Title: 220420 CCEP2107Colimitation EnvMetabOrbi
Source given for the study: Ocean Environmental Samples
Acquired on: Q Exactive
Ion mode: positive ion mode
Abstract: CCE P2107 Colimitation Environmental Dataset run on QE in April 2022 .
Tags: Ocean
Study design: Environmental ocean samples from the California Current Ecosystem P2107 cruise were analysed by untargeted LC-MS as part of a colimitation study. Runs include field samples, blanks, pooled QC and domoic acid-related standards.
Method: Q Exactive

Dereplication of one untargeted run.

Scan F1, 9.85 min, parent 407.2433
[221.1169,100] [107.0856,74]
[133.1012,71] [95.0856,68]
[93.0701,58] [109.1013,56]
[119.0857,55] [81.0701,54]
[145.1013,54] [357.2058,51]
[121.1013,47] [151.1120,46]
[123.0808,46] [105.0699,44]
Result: Likely formula C23H34O6 ([M+H]+, ion C23H35O6+). Estimated probability 0.90.
Peak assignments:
  357.2058 C22H29O4+ (CH6O2 lost)
  221.1169 C13H17O3+
  151.1120 C10H15O+
  123.0808 C8H11O+
  121.1013 C9H13+
  119.0857 C9H11+
  109.1013 C8H13+
  107.0856 C8H11+
  105.0699 C8H9+
  95.0856 C7H11+
  93.0701 C7H9+
  81.0701 C6H9+

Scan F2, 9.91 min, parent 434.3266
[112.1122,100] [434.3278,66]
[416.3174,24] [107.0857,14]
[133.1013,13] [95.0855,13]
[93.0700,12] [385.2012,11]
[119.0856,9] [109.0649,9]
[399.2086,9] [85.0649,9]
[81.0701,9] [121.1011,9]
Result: Composition C26H44NO4+; not identified further. Estimated probability 0.94.
Peak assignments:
  434.3278 C26H44NO4+ (precursor)
  416.3174 C26H42NO3+ (H2O lost)
  121.1011 C9H13+
  119.0856 C9H11+
  112.1122 C7H14N+
  109.0649 C7H9O+
  107.0857 C8H11+
  95.0855 C7H11+
  93.0700 C7H9+
  85.0649 C5H9O+
  81.0701 C6H9+

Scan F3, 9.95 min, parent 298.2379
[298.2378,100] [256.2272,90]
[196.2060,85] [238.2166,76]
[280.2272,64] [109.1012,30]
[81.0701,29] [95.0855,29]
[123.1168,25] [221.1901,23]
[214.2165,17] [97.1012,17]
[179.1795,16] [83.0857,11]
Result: Composition C17H32NO3+; not identified further. Estimated probability 1.00.
Peak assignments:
  298.2378 C17H32NO3+ (precursor)
  280.2272 C17H30NO2+ (H2O lost)
  256.2272 C15H30NO2+ (C2H2O lost)
  238.2166 C15H28NO+ (C2H4O2 lost)
  221.1901 C15H25O+ (C2H7NO2 lost)
  214.2165 C13H28NO+ (C4H4O2 lost)
  196.2060 C13H26N+
  179.1795 C13H23+
  123.1168 C9H15+
  109.1012 C8H13+
  97.1012 C7H13+
  95.0855 C7H11+
  83.0857 C6H11+
  81.0701 C6H9+

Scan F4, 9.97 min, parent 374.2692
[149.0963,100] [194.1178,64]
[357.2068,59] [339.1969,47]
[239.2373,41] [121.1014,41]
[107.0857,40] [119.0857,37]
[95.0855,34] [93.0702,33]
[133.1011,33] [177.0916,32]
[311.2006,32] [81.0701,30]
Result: Composition C23H36NO3+; not identified further. Estimated probability 0.99.
Peak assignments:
  311.2006 C21H27O2+ (C2H9NO lost)
  239.2373 C16H31O+
  194.1178 C11H16NO2+
  177.0916 C11H13O2+
  149.0963 C10H13O+
  121.1014 C9H13+
  119.0857 C9H11+
  107.0857 C8H11+
  95.0855 C7H11+
  93.0702 C7H9+
  81.0701 C6H9+

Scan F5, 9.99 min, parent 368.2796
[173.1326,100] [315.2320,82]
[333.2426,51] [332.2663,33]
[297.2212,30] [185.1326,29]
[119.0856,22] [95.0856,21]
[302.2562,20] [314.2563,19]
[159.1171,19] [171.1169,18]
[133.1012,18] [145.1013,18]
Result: Likely formula C21H34O4 ([M+NH4]+, ion C21H38NO4+). Estimated probability 0.96.
Peak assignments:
  333.2426 C21H33O3+ (H2O + NH3 lost)
  315.2320 C21H31O2+ (2 H2O + NH3 lost)
  297.2212 C21H29O+ (H9NO3 lost)
  185.1326 C14H17+
  173.1326 C13H17+
  171.1169 C13H15+
  159.1171 C12H15+
  119.0856 C9H11+
  95.0856 C7H11+

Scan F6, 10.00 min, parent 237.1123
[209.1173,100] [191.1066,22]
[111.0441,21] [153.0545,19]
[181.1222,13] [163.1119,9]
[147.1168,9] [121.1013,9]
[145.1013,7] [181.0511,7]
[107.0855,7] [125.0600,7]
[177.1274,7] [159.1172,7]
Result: Composition C13H17O4+; not identified further. Estimated probability 0.99.
Peak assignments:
  209.1173 C12H17O3+ (CO lost)
  191.1066 C12H15O2+ (CH2O2 lost)
  181.1222 C11H17O2+ (C2O2 lost)
  163.1119 C11H15O+ (C2H2O3 lost)
  159.1172 C12H15+ (CH2O4 lost)
  153.0545 C8H9O3+ (C5H8O lost)
  147.1168 C11H15+ (C2H2O4 lost)
  125.0600 C7H9O2+
  121.1013 C9H13+
  111.0441 C6H7O2+
  107.0855 C8H11+

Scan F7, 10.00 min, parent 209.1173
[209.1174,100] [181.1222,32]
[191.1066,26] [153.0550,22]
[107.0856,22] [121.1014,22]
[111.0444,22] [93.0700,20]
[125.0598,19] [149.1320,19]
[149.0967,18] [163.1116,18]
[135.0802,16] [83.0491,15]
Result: Composition C12H17O3+; not identified further. Estimated probability 1.00. Co-elutes with F6, which gives this ion as a fragment: possibly formed in the source.
Peak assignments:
  209.1174 C12H17O3+ (precursor)
  191.1066 C12H15O2+ (H2O lost)
  181.1222 C11H17O2+ (CO lost)
  163.1116 C11H15O+ (CH2O2 lost)
  153.0550 C8H9O3+ (C4H8 lost)
  149.0967 C10H13O+ (C2H4O2 lost)
  135.0802 C9H11O+ (C3H6O2 lost)
  125.0598 C7H9O2+ (C5H8O lost)
  121.1014 C9H13+ (C3H4O3 lost)
  111.0444 C6H7O2+ (C6H10O lost)
  107.0856 C8H11+
  93.0700 C7H9+
  83.0491 C5H7O+

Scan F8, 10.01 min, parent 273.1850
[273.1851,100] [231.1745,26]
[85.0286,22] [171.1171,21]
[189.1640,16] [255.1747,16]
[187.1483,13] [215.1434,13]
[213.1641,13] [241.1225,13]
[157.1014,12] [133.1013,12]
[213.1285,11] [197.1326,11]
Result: Composition C18H25O2+; not identified further. Estimated probability 0.99.
Peak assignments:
  273.1851 C18H25O2+ (precursor)
  255.1747 C18H23O+ (H2O lost)
  231.1745 C16H23O+ (C2H2O lost)
  215.1434 C15H19O+ (C3H6O lost)
  213.1641 C16H21+ (C2H4O2 lost)
  213.1285 C15H17O+ (C3H8O lost)
  197.1326 C15H17+ (C3H8O2 lost)
  189.1640 C14H21+ (C4H4O2 lost)
  187.1483 C14H19+ (C4H6O2 lost)
  171.1171 C13H15+
  157.1014 C12H13+
  85.0286 C4H5O2+

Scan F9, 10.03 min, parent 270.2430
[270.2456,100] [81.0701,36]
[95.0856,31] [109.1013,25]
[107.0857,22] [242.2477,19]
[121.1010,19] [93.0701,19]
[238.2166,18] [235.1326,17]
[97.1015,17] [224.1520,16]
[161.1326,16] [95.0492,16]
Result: Composition C16H32NO2+; not identified further. Estimated probability 0.98.
Peak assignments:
  270.2456 C16H32NO2+ (precursor)
  242.2477 C15H32NO+ (CO lost)
  238.2166 C15H28NO+ (CH4O lost)
  121.1010 C9H13+
  109.1013 C8H13+
  107.0857 C8H11+
  97.1015 C7H13+
  95.0856 C7H11+
  95.0492 C6H7O+
  93.0701 C7H9+
  81.0701 C6H9+

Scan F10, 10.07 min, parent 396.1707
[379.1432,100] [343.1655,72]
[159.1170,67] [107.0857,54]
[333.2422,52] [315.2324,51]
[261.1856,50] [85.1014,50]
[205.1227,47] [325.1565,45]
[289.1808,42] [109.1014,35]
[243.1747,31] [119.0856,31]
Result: Composition C18H32Cl2NO4+; not identified further. Estimated probability 0.91.
Peak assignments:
  379.1432 C18H29Cl2O4+ (NH3 lost)
  261.1856 C17H25O2+
  243.1747 C17H23O+
  205.1227 C13H17O2+
  159.1170 C12H15+
  119.0856 C9H11+
  109.1014 C8H13+
  107.0857 C8H11+
  85.1014 C6H13+

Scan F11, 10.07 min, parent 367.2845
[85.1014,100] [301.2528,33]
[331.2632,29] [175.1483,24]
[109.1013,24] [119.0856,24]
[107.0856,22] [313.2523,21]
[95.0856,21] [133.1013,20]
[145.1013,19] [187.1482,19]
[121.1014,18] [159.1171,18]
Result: Composition C22H39O4+; not identified further. Estimated probability 1.00.
Peak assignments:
  331.2632 C22H35O2+ (2 H2O lost)
  313.2523 C22H33O+ (3 H2O lost)
  301.2528 C21H33O+ (CH6O3 lost)
  187.1482 C14H19+
  175.1483 C13H19+
  159.1171 C12H15+
  121.1014 C9H13+
  119.0856 C9H11+
  109.1013 C8H13+
  107.0856 C8H11+
  95.0856 C7H11+
  85.1014 C6H13+

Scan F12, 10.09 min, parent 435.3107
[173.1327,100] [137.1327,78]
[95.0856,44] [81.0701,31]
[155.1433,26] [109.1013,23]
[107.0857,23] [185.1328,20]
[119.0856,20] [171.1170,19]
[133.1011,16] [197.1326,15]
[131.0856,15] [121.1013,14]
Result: Composition C26H43O5+; not identified further. Estimated probability 0.99.
Peak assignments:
  197.1326 C15H17+
  185.1328 C14H17+
  173.1327 C13H17+
  171.1170 C13H15+
  155.1433 C10H19O+
  137.1327 C10H17+
  131.0856 C10H11+
  121.1013 C9H13+
  119.0856 C9H11+
  109.1013 C8H13+
  107.0857 C8H11+
  95.0856 C7H11+
  81.0701 C6H9+

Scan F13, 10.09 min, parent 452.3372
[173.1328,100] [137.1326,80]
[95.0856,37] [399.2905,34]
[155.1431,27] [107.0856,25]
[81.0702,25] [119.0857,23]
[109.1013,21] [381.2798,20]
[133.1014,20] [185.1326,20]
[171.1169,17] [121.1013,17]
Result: Composition C26H46NO5+; not identified further. Estimated probability 1.00.
Peak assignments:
  399.2905 C26H39O3+ (2 H2O + NH3 lost)
  381.2798 C26H37O2+ (H9NO3 lost)
  185.1326 C14H17+
  173.1328 C13H17+
  171.1169 C13H15+
  155.1431 C10H19O+
  137.1326 C10H17+
  121.1013 C9H13+
  119.0857 C9H11+
  109.1013 C8H13+
  107.0856 C8H11+
  95.0856 C7H11+
  81.0702 C6H9+

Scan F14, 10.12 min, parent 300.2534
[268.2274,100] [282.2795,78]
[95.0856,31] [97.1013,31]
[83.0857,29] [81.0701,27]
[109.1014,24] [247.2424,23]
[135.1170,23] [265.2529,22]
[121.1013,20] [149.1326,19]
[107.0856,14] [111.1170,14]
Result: Composition C17H34NO3+; not identified further. Estimated probability 1.00.
Peak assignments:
  268.2274 C16H30NO2+ (CH4O lost)
  149.1326 C11H17+
  135.1170 C10H15+
  121.1013 C9H13+
  111.1170 C8H15+
  109.1014 C8H13+
  107.0856 C8H11+
  97.1013 C7H13+
  95.0856 C7H11+
  83.0857 C6H11+
  81.0701 C6H9+

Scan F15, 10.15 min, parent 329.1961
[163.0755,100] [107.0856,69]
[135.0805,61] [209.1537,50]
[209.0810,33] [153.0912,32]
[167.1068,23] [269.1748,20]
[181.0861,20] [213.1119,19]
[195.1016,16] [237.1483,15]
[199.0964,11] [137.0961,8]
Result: Likely formula C17H28O6 ([M+H]+, ion C17H29O6+). Estimated probability 0.99.
Peak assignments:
  269.1748 C15H25O4+ (C2H4O2 lost)
  237.1483 C14H21O3+ (C3H8O3 lost)
  213.1119 C11H17O4+
  209.1537 C13H21O2+
  199.0964 C10H15O4+
  195.1016 C11H15O3+
  181.0861 C10H13O3+
  167.1068 C10H15O2+
  163.0755 C10H11O2+
  153.0912 C9H13O2+
  137.0961 C9H13O+
  135.0805 C9H11O+
  107.0856 C8H11+

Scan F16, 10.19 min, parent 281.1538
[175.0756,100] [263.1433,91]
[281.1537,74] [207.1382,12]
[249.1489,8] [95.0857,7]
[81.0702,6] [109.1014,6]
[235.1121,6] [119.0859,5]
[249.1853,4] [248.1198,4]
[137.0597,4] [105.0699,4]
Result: Likely formula C19H20O2 ([M+H]+, ion C19H21O2+). Estimated probability 0.84.
Peak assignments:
  281.1537 C19H21O2+ (precursor)
  263.1433 C19H19O+ (H2O lost)
  235.1121 C17H15O+ (C2H6O lost)
  175.0756 C11H11O2+
  119.0859 C9H11+
  109.1014 C8H13+
  95.0857 C7H11+
  81.0702 C6H9+

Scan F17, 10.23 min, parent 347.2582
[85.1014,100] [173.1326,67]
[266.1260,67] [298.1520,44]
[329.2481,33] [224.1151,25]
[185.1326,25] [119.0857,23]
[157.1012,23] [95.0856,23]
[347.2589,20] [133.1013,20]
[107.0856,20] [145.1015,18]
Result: Composition C22H35O3+; not identified further. Estimated probability 1.00.
Peak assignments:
  347.2589 C22H35O3+ (precursor)
  329.2481 C22H33O2+ (H2O lost)
  185.1326 C14H17+
  173.1326 C13H17+
  157.1012 C12H13+
  119.0857 C9H11+
  107.0856 C8H11+
  95.0856 C7H11+
  85.1014 C6H13+

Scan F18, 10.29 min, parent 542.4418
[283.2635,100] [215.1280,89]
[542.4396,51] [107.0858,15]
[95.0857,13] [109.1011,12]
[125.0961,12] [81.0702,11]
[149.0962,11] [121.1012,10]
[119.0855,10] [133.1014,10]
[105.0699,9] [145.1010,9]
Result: Tentative composition C31H60NO6+. Estimated probability 0.59.
Peak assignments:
  542.4396 C31H60NO6+ (precursor)
  283.2635 C18H35O2+
  215.1280 C11H19O4+
  149.0962 C10H13O+
  125.0961 C8H13O+
  121.1012 C9H13+
  119.0855 C9H11+
  109.1011 C8H13+
  107.0858 C8H11+
  105.0699 C8H9+
  95.0857 C7H11+
  81.0702 C6H9+

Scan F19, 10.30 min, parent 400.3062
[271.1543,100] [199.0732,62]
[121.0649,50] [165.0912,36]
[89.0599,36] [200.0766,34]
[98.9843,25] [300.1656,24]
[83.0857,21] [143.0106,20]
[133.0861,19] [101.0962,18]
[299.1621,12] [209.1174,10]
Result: Likely formula C22H38O5 ([M+NH4]+, ion C22H42NO5+). Likely class: Benzene and substituted derivatives. Estimated probability 0.98.
Peak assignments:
  271.1543 C14H23O5+
  209.1174 C12H17O3+
  165.0912 C10H13O2+
  121.0649 C8H9O+
  101.0962 C6H13O+
  83.0857 C6H11+
Possible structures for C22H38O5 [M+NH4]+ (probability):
  Triton X-45(n=4), CC(C)(C)CC(C)(C)c1ccc(OCCOCCOCCOCCO)cc1, p=44%
  something else, p=56%

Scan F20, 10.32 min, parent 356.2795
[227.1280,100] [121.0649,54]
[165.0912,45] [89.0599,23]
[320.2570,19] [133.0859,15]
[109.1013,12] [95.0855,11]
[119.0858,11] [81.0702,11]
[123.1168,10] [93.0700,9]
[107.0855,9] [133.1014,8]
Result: Likely formula C20H34O4 ([M+NH4]+, ion C20H38NO4+). Estimated probability 0.92.
Peak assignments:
  227.1280 C12H19O4+
  165.0912 C10H13O2+
  123.1168 C9H15+
  121.0649 C8H9O+
  119.0858 C9H11+
  109.1013 C8H13+
  107.0855 C8H11+
  95.0855 C7H11+
  93.0700 C7H9+
  81.0702 C6H9+
Possible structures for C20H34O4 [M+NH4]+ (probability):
  CC(C)(C)CC(C)(C)c1ccc(OCCOCCOCCO)cc1, p=49%
  something else, p=51%

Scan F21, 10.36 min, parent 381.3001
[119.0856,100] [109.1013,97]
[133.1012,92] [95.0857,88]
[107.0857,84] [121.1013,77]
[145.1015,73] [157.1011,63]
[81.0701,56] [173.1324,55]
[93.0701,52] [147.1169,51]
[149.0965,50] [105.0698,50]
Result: Likely formula C23H40O4 ([M+H]+, ion C23H41O4+). Estimated probability 0.84.
Peak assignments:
  173.1324 C13H17+
  157.1011 C12H13+
  149.0965 C10H13O+
  147.1169 C11H15+
  121.1013 C9H13+
  119.0856 C9H11+
  109.1013 C8H13+
  107.0857 C8H11+
  105.0698 C8H9+
  95.0857 C7H11+
  93.0701 C7H9+
  81.0701 C6H9+

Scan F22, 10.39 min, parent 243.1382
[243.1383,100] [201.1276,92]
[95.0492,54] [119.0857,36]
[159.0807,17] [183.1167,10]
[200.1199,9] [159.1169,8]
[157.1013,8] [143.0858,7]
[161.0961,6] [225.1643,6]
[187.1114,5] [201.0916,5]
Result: Composition C16H19O2+; not identified further. Estimated probability 1.00.
Peak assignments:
  243.1383 C16H19O2+ (precursor)
  201.1276 C14H17O+ (C2H2O lost)
  201.0916 C13H13O2+ (C3H6 lost)
  187.1114 C13H15O+ (C3H4O lost)
  183.1167 C14H15+ (C2H4O2 lost)
  161.0961 C11H13O+ (C5H6O lost)
  159.1169 C12H15+ (C4H4O2 lost)
  159.0807 C11H11O+ (C5H8O lost)
  157.1013 C12H13+ (C4H6O2 lost)
  143.0858 C11H11+
  119.0857 C9H11+
  95.0492 C6H7O+

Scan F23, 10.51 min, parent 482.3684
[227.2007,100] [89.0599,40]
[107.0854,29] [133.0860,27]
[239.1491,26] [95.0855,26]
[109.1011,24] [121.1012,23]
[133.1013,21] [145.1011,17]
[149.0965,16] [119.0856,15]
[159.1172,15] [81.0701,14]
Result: Likely formula C24H48O8 ([M+NH4]+, ion C24H52NO8+). Estimated probability 0.98.
Peak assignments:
  239.1491 C10H23O6+
  227.2007 C14H27O2+
  159.1172 C12H15+
  149.0965 C10H13O+
  121.1012 C9H13+
  119.0856 C9H11+
  109.1011 C8H13+
  107.0854 C8H11+
  95.0855 C7H11+
  89.0599 C4H9O2+
  81.0701 C6H9+
Possible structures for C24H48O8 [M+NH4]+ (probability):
  CCCCCCCCCCCC(=O)OCCOCCOCCOCCOCCOCCO, p=44%
  something else, p=56%

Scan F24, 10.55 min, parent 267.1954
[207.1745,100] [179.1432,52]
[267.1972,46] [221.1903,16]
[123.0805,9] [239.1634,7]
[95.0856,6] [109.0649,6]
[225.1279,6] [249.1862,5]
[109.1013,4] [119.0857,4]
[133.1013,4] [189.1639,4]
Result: Composition C16H27O3+; not identified further. Estimated probability 1.00.
Peak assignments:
  267.1972 C16H27O3+ (precursor)
  221.1903 C15H25O+ (CH2O2 lost)
  207.1745 C14H23O+ (C2H4O2 lost)
  179.1432 C12H19O+ (C4H8O2 lost)
  123.0805 C8H11O+
  119.0857 C9H11+
  109.1013 C8H13+
  109.0649 C7H9O+
  95.0856 C7H11+

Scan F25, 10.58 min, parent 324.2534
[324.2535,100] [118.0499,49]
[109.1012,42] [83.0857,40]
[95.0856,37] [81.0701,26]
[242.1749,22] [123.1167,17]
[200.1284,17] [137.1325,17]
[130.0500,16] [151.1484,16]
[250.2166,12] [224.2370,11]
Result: Likely formula C19H33NO3 ([M+H]+, ion C19H34NO3+). Estimated probability 0.88.
Peak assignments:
  324.2535 C19H34NO3+ (precursor)
  250.2166 C16H28NO+ (C3H6O2 lost)
  242.1749 C13H24NO3+ (C6H10 lost)
  224.2370 C15H30N+
  200.1284 C10H18NO3+
  151.1484 C11H19+
  137.1325 C10H17+
  130.0500 C5H8NO3+
  123.1167 C9H15+
  118.0499 C4H8NO3+
  109.1012 C8H13+
  95.0856 C7H11+
  83.0857 C6H11+
  81.0701 C6H9+

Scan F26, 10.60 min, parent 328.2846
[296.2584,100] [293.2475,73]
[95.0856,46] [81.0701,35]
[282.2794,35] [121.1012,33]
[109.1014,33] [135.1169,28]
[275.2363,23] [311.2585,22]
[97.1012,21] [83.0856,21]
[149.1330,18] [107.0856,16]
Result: Likely formula C19H37NO3 ([M+H]+, ion C19H38NO3+). Estimated probability 0.75.
Peak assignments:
  311.2585 C19H35O3+ (NH3 lost)
  296.2584 C18H34NO2+ (CH4O lost)
  293.2475 C19H33O2+ (H2O + NH3 lost)
  282.2794 C18H36NO+ (CH2O2 lost)
  275.2363 C19H31O+ (2 H2O + NH3 lost)
  149.1330 C11H17+
  135.1169 C10H15+
  121.1012 C9H13+
  109.1014 C8H13+
  107.0856 C8H11+
  97.1012 C7H13+
  95.0856 C7H11+
  83.0856 C6H11+
  81.0701 C6H9+

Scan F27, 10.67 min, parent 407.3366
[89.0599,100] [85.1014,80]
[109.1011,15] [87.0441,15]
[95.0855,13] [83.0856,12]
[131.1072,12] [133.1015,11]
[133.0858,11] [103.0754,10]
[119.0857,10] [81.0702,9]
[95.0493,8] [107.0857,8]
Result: Likely formula C22H46O6 ([M+H]+, ion C22H47O6+). Likely class: Organooxygen compounds. Estimated probability 0.92.
Peak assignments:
  131.1072 C7H15O2+
  119.0857 C9H11+
  109.1011 C8H13+
  107.0857 C8H11+
  103.0754 C5H11O2+
  95.0855 C7H11+
  95.0493 C6H7O+
  87.0441 C4H7O2+
  85.1014 C6H13+
  83.0856 C6H11+
  81.0702 C6H9+

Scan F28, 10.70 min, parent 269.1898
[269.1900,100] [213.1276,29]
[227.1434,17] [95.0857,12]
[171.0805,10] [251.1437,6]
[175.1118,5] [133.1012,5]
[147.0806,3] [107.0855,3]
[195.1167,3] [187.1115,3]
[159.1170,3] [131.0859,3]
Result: Composition C19H25O+; not identified further. Estimated probability 1.00.
Peak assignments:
  269.1900 C19H25O+ (precursor)
  227.1434 C16H19O+ (C3H6 lost)
  213.1276 C15H17O+ (C4H8 lost)
  195.1167 C15H15+ (C4H10O lost)
  187.1115 C13H15O+ (C6H10 lost)
  175.1118 C12H15O+ (C7H10 lost)
  171.0805 C12H11O+ (C7H14 lost)
  159.1170 C12H15+
  147.0806 C10H11O+
  131.0859 C10H11+
  107.0855 C8H11+
  95.0857 C7H11+

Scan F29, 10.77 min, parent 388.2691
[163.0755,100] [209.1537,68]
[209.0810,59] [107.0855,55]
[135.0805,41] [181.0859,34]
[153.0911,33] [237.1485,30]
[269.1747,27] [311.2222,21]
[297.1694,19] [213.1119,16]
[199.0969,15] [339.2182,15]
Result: Likely formula C20H34O6 ([M+NH4]+, ion C20H38NO6+). Estimated probability 0.99.
Peak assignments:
  311.2222 C18H31O4+ (C2H7NO2 lost)
  269.1747 C15H25O4+
  213.1119 C11H17O4+
  209.1537 C13H21O2+
  209.0810 C11H13O4+
  199.0969 C10H15O4+
  181.0859 C10H13O3+
  163.0755 C10H11O2+
  153.0911 C9H13O2+
  135.0805 C9H11O+
  107.0855 C8H11+

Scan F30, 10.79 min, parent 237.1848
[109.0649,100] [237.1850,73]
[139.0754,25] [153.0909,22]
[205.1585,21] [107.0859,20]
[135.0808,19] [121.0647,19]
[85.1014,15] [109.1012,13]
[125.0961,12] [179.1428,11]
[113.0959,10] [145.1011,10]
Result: Composition C15H25O2+; not identified further. Estimated probability 1.00.
Peak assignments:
  237.1850 C15H25O2+ (precursor)
  205.1585 C14H21O+ (CH4O lost)
  179.1428 C12H19O+ (C3H6O lost)
  153.0909 C9H13O2+ (C6H12 lost)
  139.0754 C8H11O2+ (C7H14 lost)
  135.0808 C9H11O+
  125.0961 C8H13O+
  121.0647 C8H9O+
  113.0959 C7H13O+
  109.1012 C8H13+
  109.0649 C7H9O+
  107.0859 C8H11+
  85.1014 C6H13+

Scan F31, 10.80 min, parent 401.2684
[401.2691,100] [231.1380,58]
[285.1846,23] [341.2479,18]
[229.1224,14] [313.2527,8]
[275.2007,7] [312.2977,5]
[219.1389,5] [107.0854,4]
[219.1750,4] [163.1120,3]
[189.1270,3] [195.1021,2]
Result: Composition C25H37O4+; not identified further. Estimated probability 1.00.
Peak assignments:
  401.2691 C25H37O4+ (precursor)
  341.2479 C23H33O2+ (C2H4O2 lost)
  313.2527 C22H33O+ (C3H4O3 lost)
  285.1846 C19H25O2+
  275.2007 C18H27O2+
  231.1380 C15H19O2+
  229.1224 C15H17O2+
  219.1750 C15H23O+
  219.1389 C14H19O2+
  195.1021 C11H15O3+
  189.1270 C13H17O+
  163.1120 C11H15O+
  107.0854 C8H11+

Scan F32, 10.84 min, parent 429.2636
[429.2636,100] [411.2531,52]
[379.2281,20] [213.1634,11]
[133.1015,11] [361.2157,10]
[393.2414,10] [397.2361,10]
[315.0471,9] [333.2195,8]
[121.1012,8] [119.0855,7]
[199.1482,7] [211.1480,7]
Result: Composition C26H37O5+; not identified further. Estimated probability 0.93.
Peak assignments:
  429.2636 C26H37O5+ (precursor)
  411.2531 C26H35O4+ (H2O lost)
  379.2281 C25H31O3+ (CH6O2 lost)
  361.2157 C25H29O2+ (CH8O3 lost)
  213.1634 C16H21+
  211.1480 C16H19+
  199.1482 C15H19+
  121.1012 C9H13+
  119.0855 C9H11+

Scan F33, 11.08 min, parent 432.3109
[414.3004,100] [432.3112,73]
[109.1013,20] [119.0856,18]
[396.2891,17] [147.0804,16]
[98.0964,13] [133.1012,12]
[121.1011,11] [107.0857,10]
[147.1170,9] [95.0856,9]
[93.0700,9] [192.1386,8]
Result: Composition C26H42NO4+; not identified further. Estimated probability 1.00.
Peak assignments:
  432.3112 C26H42NO4+ (precursor)
  414.3004 C26H40NO3+ (H2O lost)
  396.2891 C26H38NO2+ (2 H2O lost)
  192.1386 C12H18NO+
  147.1170 C11H15+
  147.0804 C10H11O+
  121.1011 C9H13+
  119.0856 C9H11+
  109.1013 C8H13+
  107.0857 C8H11+
  98.0964 C6H12N+
  95.0856 C7H11+
  93.0700 C7H9+

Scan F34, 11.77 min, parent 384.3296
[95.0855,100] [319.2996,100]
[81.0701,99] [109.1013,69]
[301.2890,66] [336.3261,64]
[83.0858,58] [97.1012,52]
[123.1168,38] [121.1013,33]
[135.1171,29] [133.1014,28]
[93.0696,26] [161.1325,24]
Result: Likely formula C23H45NOS ([M+H]+, ion C23H46NOS+). Estimated probability 0.85.
Peak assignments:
  336.3261 C22H42NO+ (CH4S lost)
  319.2996 C22H39O+ (CH7NS lost)
  301.2890 C22H37+ (CH9NOS lost)
  161.1325 C12H17+
  135.1171 C10H15+
  123.1168 C9H15+
  121.1013 C9H13+
  109.1013 C8H13+
  97.1012 C7H13+
  95.0855 C7H11+
  93.0696 C7H9+
  83.0858 C6H11+
  81.0701 C6H9+

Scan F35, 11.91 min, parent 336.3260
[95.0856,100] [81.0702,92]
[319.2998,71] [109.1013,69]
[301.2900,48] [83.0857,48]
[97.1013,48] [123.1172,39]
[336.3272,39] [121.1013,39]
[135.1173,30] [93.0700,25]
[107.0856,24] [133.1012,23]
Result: Likely formula C22H41NO ([M+H]+, ion C22H42NO+). Estimated probability 0.94.
Peak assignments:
  336.3272 C22H42NO+ (precursor)
  319.2998 C22H39O+ (NH3 lost)
  301.2900 C22H37+ (H2O + NH3 lost)
  135.1173 C10H15+
  123.1172 C9H15+
  121.1013 C9H13+
  109.1013 C8H13+
  107.0856 C8H11+
  97.1013 C7H13+
  95.0856 C7H11+
  93.0700 C7H9+
  83.0857 C6H11+
  81.0702 C6H9+

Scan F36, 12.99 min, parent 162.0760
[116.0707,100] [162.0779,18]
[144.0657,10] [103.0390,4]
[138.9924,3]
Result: Likely formula C6H11NO4 ([M+H]+, ion C6H12NO4+). Estimated probability 0.88.
Peak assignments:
  162.0779 C6H12NO4+ (precursor)
  144.0657 C6H10NO3+ (H2O lost)
  116.0707 C5H10NO2+ (CH2O2 lost)
